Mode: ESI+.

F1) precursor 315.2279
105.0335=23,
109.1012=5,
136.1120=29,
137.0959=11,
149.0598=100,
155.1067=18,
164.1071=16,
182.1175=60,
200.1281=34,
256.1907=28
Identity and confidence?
The ion is C16H31N2O4+. Confidence 1.00. Retention 283 s.
Fragment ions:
- 105.0335: C7H5O+
- 109.1012: C8H13+
- 136.1120: C9H14N+
- 137.0959: C9H13O+
- 149.0598: C9H9O2+
- 155.1067: C9H15O2+
- 164.1071: C10H14NO+
- 182.1175: C10H16NO2+
- 200.1281: C10H18NO3+
- 256.1907: C14H26NO3+

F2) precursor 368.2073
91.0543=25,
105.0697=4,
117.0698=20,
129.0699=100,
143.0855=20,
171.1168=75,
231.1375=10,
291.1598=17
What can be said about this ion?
Likely formula C19H26O6 ([M+NH4]+, ion C19H30NO6+). Confidence 0.96. Retention 274 s.
Fragment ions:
- 91.0543: C7H7+
- 105.0697: C8H9+
- 117.0698: C9H9+
- 129.0699: C10H9+
- 143.0855: C11H11+
- 171.1168: C13H15+
- 231.1375: C15H19O2+
- 291.1598: C17H23O4+

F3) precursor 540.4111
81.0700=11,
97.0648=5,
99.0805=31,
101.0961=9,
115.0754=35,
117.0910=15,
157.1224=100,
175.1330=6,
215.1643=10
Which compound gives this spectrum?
Likely formula C27H54O9 ([M+NH4]+, ion C27H58NO9+). Confidence 0.97. Retention 281 s.
Fragment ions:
- 81.0700: C6H9+
- 97.0648: C6H9O+
- 99.0805: C6H11O+
- 101.0961: C6H13O+
- 115.0754: C6H11O2+
- 117.0910: C6H13O2+
- 157.1224: C9H17O2+
- 175.1330: C9H19O3+
- 215.1643: C12H23O3+
Candidates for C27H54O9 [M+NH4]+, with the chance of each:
- C=CCOCC(C)OCC(C)OCC(C)OCC(C)OCC(C)OCC(C)OCC(C)OCC(C)O (in silico), p=20%
- not listed, p=80%

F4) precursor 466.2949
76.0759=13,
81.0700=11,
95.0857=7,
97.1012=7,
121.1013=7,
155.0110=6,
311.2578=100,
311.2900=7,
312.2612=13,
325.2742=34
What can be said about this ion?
[M+H]+ of LPE 17:1, C22H44NO7P (rule-based lipid annotation). Double-bond position and branching are not determined. Retention 275 s.
Fragment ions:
- 76.0759: C3H10NO+
- 81.0700: C6H9+
- 95.0857: C7H11+
- 97.1012: C7H13+
- 121.1013: C9H13+
- 155.0110: C3H8O5P+
- 311.2578: C19H35O3+
- 325.2742: C20H37O3+

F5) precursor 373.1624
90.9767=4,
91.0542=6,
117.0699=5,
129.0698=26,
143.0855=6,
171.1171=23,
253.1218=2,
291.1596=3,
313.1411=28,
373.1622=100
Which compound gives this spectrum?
Likely formula C19H26O6 ([M+Na]+, ion C19H26NaO6+). Confidence 0.94. Retention 274 s.
Fragment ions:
- 91.0542: C7H7+
- 117.0699: C9H9+
- 129.0698: C10H9+
- 143.0855: C11H11+
- 171.1171: C13H15+
- 253.1218: C17H17O2+
- 291.1596: C17H23O4+
- 313.1411: C17H22NaO4+
- 373.1622: C19H26NaO6+ (precursor)

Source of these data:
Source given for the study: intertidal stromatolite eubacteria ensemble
MS platform: Q Exactive
Preparation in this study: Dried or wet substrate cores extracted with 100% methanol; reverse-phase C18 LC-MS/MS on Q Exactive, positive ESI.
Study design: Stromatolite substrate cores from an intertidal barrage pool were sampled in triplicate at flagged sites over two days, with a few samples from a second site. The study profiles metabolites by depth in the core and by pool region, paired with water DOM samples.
Run details: extract: methanol (100%); core depth: 0-1cm; method: C18 reverse phase, positive ESI, Q Exactive; time: day 2; material: stromatolite substrate core; setting: Middle of pool
Study: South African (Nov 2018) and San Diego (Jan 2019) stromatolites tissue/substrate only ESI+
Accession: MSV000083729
